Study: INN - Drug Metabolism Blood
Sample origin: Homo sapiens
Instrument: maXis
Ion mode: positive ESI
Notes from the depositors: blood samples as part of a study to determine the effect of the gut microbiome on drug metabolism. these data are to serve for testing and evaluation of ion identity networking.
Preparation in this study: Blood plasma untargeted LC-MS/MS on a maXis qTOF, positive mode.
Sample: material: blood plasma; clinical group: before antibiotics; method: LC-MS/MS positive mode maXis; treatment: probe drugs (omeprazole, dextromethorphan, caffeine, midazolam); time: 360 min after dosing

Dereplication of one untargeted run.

Scan(spectrum="F1", parentMz=280.1403, precursorCharge="1+", rtSeconds=20, msms={280.1431: 13, 277.0101: 4, 263.1353: 12, 262.1282: (100, "C11H20NO6+ (loss of H2O)"), 261.7286: 3, 261.0487: 5, 256.0481: 4, 245.0327: 4, 244.1218: 21, 235.0401: 3, 234.1323: (9, "C10H20NO5+ (loss of CH2O2)"), 226.1159: 4, 216.1252: (26, "C10H18NO4+ (loss of CH2O2 + H2O)"), 213.8176: 5, 212.9709: 4, 206.9870: 4, 198.1117: 3, 174.9746: 4, 172.0956: (5, "C8H14NO3+"), 161.0980: 4, 161.0665: 11, 160.0946: 13, 160.0618: (11, "C6H10NO4+"), 152.0301: 5, 150.0759: (15, "C5H12NO4+"), 147.0877: 5, 143.0544: 3, 130.0863: (12, "C6H12NO2+"), 127.0405: 4, 120.0425: 3, 118.0857: (28, "C5H12NO2+"), 117.0730: 4, 114.0917: (8, "C6H12NO+"), 112.0414: 4, 98.9181: 4, 88.9835: 4})
Interpretation: C11H22NO7+; most likely C11H21NO7 as [M+H]+. No structure assigned. Likely class: Carboxylic acids and derivatives. Confidence 0.94.
Chance of each structure for C11H21NO7 [M+H]+: N-(1-Deoxy-1-fructosyl)valine, CC(C)C(NCC1(O)OC(CO)C(O)C1O)C(=O)O 0.07 | CC(C)C(NC(C=O)C(O)C(O)C(O)CO)C(=O)O 0.07 | N-(1-deoxy-fructopyranos-1-yl)-valine betaine, CC(C)C(NCC1(O)OCC(O)C(O)C1O)C(=O)O 0.04 | none of these 0.82

Scan(spectrum="F2", parentMz=470.2893, precursorCharge="1+", rtSeconds=204, msms={470.2892: (100, "precursor"), 467.2714: 10, 452.1640: 10, 449.2711: 9, 447.4907: 10, 438.2549: 8, 438.0595: 5, 434.2619: 9, 414.2933: (17, "C24H41NNaO3+ (loss of C2O2)"), 413.2875: 27, 397.2344: 5, 396.4828: 7, 386.9541: 7, 380.0879: 7, 375.2361: 11, 375.1985: 7, 339.9733: 11, 327.1312: 6, 325.1212: 6, 308.9752: 6, 297.0607: 5, 273.1704: (9, "C14H25O5+"), 267.1179: (6, "C12H20NaO5+"), 235.0621: 8, 213.1648: (7, "C16H21+"), 202.9992: 9, 199.1245: 10, 195.1146: 14, 189.0977: 9, 176.1176: 7, 175.1487: (9, "C13H19+"), 164.9232: 10, 162.1130: (11, "C7H16NO3+"), 160.0403: (10, "C9H6NO2+"), 123.0410: (10, "C5H8NaO2+"), 101.0590: (9, "C5H9O2+")})
Interpretation: Composition C26H41NNaO5+; not identified further. This ion alone may not settle the call. Confidence 0.92.

Scan(spectrum="F3", parentMz=312.1604, precursorCharge="1+", rtSeconds=250, msms={312.1590: (100, "precursor"), 295.2275: 24, 279.2281: 6, 277.2162: 4, 276.9517: 5, 229.0811: 4, 228.0768: 6, 227.0704: (98, "C14H11O3+ (loss of C5H11N)"), 211.1143: 6, 201.1616: 5, 200.0878: 10, 199.0760: (19, "C13H11O2+"), 198.0729: 8, 197.0596: (17, "C13H9O2+"), 186.0213: 4, 169.0642: (37, "C12H9O+"), 165.1216: 3, 164.1093: 9, 151.1027: 5, 144.1020: (7, "C7H14NO2+"), 142.0732: 5, 141.0689: (34, "C11H9+"), 141.0458: 3, 138.0903: (7, "C8H12NO+"), 122.8653: 3, 116.9762: 4, 112.0735: 35, 109.0995: (6, "C8H13+"), 84.0788: 6, 80.9400: 4})
Interpretation: Composition C19H22NO3+; not identified further. Likely class: Benzodioxoles. Confidence 1.00.

Scan(spectrum="F4", parentMz=270.3164, precursorCharge="1+", rtSeconds=251, msms={270.3174: (100, "precursor"), 254.2518: 1, 205.1953: 2, 186.2208: (13, "C12H28N+ (loss of C6H12)"), 184.2072: (3, "C12H26N+ (loss of C6H14)"), 179.1468: 2, 144.9865: 2, 109.1004: 2, 100.0199: 2})
Interpretation: Composition C18H40N+; not identified further. Likely class: Organonitrogen compounds. Confidence 1.00.
